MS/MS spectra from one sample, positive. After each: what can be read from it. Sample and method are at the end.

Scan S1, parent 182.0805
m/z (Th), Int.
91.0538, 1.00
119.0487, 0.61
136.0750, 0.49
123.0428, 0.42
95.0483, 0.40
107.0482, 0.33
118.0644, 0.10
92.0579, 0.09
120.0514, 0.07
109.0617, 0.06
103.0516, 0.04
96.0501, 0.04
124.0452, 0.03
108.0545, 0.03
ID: C9H11NO3, seen as [M+H]+. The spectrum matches Tyrosine, NC(Cc1ccc(O)cc1)C(=O)O (MSI level 2). Class: Organic acids and derivatives / Carboxylic acids and derivatives. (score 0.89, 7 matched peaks). Eluted at 0.3 min.
Peak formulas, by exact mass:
- 136.0750 C8H10NO+ tyrosine immonium
- 123.0428 C7H7O2+ (C2H5NO lost)
- 119.0487 C8H7O+ (CH5NO2 lost)
- 107.0482 C7H7O+ hydroxybenzyl
- 95.0483 C6H7O+ (*c1ccc(O)cc1)
- 91.0538 C7H7+ benzyl/tropylium

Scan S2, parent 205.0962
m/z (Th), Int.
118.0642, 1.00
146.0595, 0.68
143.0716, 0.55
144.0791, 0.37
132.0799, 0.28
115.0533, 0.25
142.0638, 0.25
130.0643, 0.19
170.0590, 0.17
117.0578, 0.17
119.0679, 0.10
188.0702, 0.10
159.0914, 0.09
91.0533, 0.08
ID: Level 2: Tryptophan | C11H12N2O2 | [M+H]+ | C(c1c[nH]c2ccccc12)C(N)C(=O)O. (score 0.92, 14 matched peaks). Eluted at 0.8 min.
Peak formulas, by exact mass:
- 188.0702 C11H10NO2+ (NH3 lost)
- 170.0590 C11H8NO+ (H2O + NH3 lost)
- 159.0914 C10H11N2+ tryptophan immonium
- 146.0595 C9H8NO+ (C2H5NO lost)
- 144.0791 C10H10N+ (CH3NO2 lost)
- 142.0638 C10H8N+ (CH5NO2 lost)
- 132.0799 C9H10N+ (*Cc1c[nH]c2ccccc12)
- 130.0643 C9H8N+ indolylmethyl (quinolinium)
- 118.0642 C8H8N+ (*c1c[nH]c2ccccc12)
- 115.0533 C9H7+ (C2H6N2O2 lost)
- 91.0533 C7H7+ (C4H6N2O2 lost)

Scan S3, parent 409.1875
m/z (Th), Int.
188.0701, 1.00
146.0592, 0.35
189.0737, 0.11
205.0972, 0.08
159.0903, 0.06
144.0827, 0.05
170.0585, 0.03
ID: Composition C22H25N4O4+; not identified further. Class: Indoles and derivatives. Eluted at 0.9 min.
Ranked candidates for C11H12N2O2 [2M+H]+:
- 0.30 Tryptophan, NC(Cc1c[nH]c2ccccc12)C(=O)O
- 0.70 something else
Peak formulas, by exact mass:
- 205.0972 C11H13N2O2+
- 188.0701 C11H10NO2+
- 159.0903 C10H11N2+
- 146.0592 C9H8NO+

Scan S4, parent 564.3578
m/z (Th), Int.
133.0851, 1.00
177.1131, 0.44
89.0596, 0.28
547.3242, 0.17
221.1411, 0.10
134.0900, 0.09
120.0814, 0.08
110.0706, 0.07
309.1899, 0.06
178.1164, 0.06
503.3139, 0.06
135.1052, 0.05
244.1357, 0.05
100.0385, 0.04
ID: Level 3: C24H50O13 | [M+NH4]+ | dodecaethylene glycol or isomer | OCCOCCOCCOCCOCCOCCOCCOCCOCCOCCOCCOCCO. (Organic oxygen compounds > Organooxygen compounds). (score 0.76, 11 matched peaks). Eluted at 3.3 min.
Peak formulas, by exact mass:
- 309.1899 C14H29O7+
- 177.1131 C8H17O4+
- 133.0851 C6H13O3+
- 89.0596 C4H9O2+

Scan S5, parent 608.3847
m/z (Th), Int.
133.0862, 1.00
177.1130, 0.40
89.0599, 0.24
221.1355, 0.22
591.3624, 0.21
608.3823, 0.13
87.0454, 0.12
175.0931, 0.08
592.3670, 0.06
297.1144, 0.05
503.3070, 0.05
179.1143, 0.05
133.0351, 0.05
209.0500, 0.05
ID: [M+NH4]+ of C26H54O14. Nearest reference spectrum HO-PEG13-OH, OCCOCCOCCOCCOCCOCCOCCOCCOCCOCCOCCOCCOCCO; the fit is partial, so an isomer is as likely. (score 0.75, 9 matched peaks). Eluted at 3.4 min.
Peak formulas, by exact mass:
- 608.3823 C26H58NO14+ precursor
- 221.1355 C10H21O5+
- 177.1130 C8H17O4+
- 133.0862 C6H13O3+
- 89.0599 C4H9O2+

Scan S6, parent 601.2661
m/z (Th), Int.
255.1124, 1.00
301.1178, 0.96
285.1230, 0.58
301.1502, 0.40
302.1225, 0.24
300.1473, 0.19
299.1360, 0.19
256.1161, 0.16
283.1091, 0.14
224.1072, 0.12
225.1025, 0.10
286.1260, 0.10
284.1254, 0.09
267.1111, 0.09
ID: Likely formula C33H36N4O7 ([M+H]+, ion C33H37N4O7+). Class: Tetrapyrroles and derivatives. Eluted at 3.8 min.
Peak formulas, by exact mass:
- 301.1178 C16H17N2O4+
- 300.1473 C20H18N3+
- 285.1230 C16H17N2O3+
- 267.1111 C16H15N2O2+
- 255.1124 C15H15N2O2+
- 225.1025 C14H13N2O+
- 224.1072 C15H14NO+

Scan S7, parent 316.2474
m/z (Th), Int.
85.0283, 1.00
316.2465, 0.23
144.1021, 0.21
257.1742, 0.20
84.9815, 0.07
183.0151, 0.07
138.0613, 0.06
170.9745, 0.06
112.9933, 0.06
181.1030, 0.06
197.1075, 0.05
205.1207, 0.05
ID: [M+H]+ of CAR 10:0, C17H33NO4 (rule-based lipid annotation). The spectrum gives chain length, not branching or attachment site. Eluted at 4.9 min.
Peak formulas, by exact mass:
- 316.2465 C17H34NO4+ precursor
- 257.1742 C14H25O4+ (C3H9N lost)
- 144.1021 C7H14NO2+ (C10H20O2 lost)
- 85.0283 C4H5O2+

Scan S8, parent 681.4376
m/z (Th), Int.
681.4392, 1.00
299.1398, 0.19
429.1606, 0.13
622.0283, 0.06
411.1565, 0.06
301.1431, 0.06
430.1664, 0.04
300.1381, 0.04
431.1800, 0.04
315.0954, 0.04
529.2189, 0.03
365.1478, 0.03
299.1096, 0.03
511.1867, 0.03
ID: Unassigned. Eluted at 5.0 min.

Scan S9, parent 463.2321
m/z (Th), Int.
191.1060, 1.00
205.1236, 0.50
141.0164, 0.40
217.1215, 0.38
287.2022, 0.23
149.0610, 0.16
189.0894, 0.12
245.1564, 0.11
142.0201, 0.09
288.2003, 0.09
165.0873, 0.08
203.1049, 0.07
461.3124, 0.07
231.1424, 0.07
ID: Composition C25H35O8+; not identified further. Eluted at 5.4 min.
Peak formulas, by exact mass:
- 287.2022 C19H27O2+ (C6H8O6 lost)
- 217.1215 C14H17O2+
- 203.1049 C13H15O2+
- 191.1060 C12H15O2+
- 189.0894 C12H13O2+
- 141.0164 C6H5O4+

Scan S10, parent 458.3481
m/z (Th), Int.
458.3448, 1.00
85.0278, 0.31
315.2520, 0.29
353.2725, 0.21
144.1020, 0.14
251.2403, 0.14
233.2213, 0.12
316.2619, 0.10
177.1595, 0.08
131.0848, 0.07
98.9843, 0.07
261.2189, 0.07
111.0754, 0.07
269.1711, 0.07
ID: Fragments are those of a acylcarnitine. Mass fits CAR 18:1;O2, C25H47NO6, as [M+H]+. Eluted at 5.7 min.
Peak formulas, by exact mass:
- 458.3448 C25H48NO6+ precursor
- 315.2520 C18H35O4+ (C7H13NO2 lost)
- 269.1711 C15H25O4+ (C10H23NO2 lost)
- 144.1020 C7H14NO2+
- 131.0848 C10H11+
- 85.0278 C4H5O2+

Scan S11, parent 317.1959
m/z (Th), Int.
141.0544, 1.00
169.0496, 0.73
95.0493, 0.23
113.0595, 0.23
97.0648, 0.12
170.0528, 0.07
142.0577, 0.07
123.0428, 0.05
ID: Likely formula C16H28O6 ([M+H]+, ion C16H29O6+). Eluted at 5.8 min.
Peak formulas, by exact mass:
- 169.0496 C8H9O4+ (C8H20O2 lost)
- 141.0544 C7H9O3+ (C9H20O3 lost)
- 123.0428 C7H7O2+ (C9H22O4 lost)
- 113.0595 C6H9O2+
- 97.0648 C6H9O+
- 95.0493 C6H7O+

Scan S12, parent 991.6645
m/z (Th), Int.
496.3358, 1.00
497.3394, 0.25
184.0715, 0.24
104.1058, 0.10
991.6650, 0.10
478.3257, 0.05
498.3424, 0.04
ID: Composition C48H101N2O14P2+; not identified further. Class: Glycerophospholipids. Eluted at 6.6 min.
Peak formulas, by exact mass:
- 991.6650 C48H101N2O14P2+ precursor
- 184.0715 C5H15NO4P+
- 104.1058 C5H14NO+

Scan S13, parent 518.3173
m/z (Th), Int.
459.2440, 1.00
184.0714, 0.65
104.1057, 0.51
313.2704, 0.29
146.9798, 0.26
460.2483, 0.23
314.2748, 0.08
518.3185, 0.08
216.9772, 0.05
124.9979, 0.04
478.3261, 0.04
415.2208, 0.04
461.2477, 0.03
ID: Level 3: C24H50NO7P | [M+Na]+ | LPC 16:0 or isomer. The spectrum gives chain length, not branching or attachment site. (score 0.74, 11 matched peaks). Eluted at 6.6 min.
Peak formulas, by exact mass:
- 518.3185 C24H50NNaO7P+ precursor
- 459.2440 C21H41NaO7P+ (C3H9N lost)
- 415.2208 C19H37NaO6P+ (C5H13NO lost)
- 313.2704 C19H37O3+
- 146.9798 C2H5NaO4P+
- 104.1057 C5H14NO+

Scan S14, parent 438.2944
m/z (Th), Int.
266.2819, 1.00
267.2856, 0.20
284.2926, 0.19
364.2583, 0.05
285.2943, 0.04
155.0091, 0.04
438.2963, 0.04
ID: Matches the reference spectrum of LPE O-16:1: C21H44NO6P, ion [M+H]+. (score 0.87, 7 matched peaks). Eluted at 6.6 min.
Peak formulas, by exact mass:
- 438.2963 C21H45NO6P+ precursor
- 364.2583 C18H39NO4P+ (C3H6O2 lost)
- 284.2926 C18H38NO+ (C3H7O5P lost)
- 266.2819 C18H36N+ (C3H9O6P lost)
- 155.0091 C3H8O5P+

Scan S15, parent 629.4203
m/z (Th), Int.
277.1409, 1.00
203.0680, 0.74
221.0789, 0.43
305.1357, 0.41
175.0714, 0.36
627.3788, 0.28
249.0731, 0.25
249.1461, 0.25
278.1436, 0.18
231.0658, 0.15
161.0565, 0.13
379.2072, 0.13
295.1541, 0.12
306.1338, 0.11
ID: Not annotated. Eluted at 8.9 min.

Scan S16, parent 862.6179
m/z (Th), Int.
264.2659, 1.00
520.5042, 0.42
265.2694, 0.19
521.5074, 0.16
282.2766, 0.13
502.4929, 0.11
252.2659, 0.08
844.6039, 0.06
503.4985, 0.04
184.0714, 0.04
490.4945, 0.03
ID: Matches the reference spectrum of Hex2Cer 18:1;O2/16:0: C46H87NO13, ion [M+H]+. Eluted at 9.3 min.
Peak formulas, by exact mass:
- 282.2766 C18H36NO+
- 264.2659 C18H34N+
- 252.2659 C17H34N+

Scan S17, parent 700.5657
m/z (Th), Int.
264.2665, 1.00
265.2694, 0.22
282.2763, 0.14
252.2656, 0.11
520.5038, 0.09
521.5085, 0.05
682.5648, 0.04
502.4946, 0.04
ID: HexCer 18:1;O2/16:0, C40H77NO8, [M+H]+; hexosylceramide by its class-specific fragments. Eluted at 9.6 min.
Peak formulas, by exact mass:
- 682.5648 C40H76NO7+ (H2O lost)
- 521.5085 C38H65+ (C2H13NO8 lost)
- 520.5038 C34H66NO2+ (C6H12O6 lost)
- 282.2763 C18H36NO+
- 264.2665 C18H34N+
- 252.2656 C17H34N+

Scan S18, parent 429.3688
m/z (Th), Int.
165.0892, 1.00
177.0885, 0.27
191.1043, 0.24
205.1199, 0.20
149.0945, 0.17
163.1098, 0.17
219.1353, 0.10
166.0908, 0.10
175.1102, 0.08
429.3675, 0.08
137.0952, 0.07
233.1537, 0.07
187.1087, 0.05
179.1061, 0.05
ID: Composition C29H49O2+; not identified further. Class: Prenol lipids. Eluted at 9.7 min.
Ranked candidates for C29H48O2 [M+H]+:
- 0.26 Cc1c(C)c2c(c(C)c1O)CCC(C)(C=CCC(C)CCCC(C)CCCC(C)C)O2
- 0.74 something else
Peak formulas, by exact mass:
- 429.3675 C29H49O2+ precursor
- 233.1537 C15H21O2+ (C14H28 lost)
- 219.1353 C14H19O2+
- 205.1199 C13H17O2+
- 191.1043 C12H15O2+
- 179.1061 C11H15O2+
- 177.0885 C11H13O2+
- 175.1102 C12H15O+
- 165.0892 C10H13O2+
- 163.1098 C11H15O+
- 149.0945 C10H13O+
- 137.0952 C9H13O+

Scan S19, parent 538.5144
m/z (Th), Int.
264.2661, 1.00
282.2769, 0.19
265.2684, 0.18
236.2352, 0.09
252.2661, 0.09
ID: Fragments are those of a ceramide. Mass fits Cer 18:1;O2/16:0, C34H67NO3, as [M+H]+. Eluted at 10.5 min.
Peak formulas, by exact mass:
- 282.2769 C18H36NO+
- 264.2661 C18H34N+
- 252.2661 C17H34N+
- 236.2352 C16H30N+

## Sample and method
Organism or sample type: Homo sapiens
MS platform: maXis
This injection: material: plasma
Data set: S aureus infection biomarkers
Keywords: GNPS, Metabolomics, plasma, human
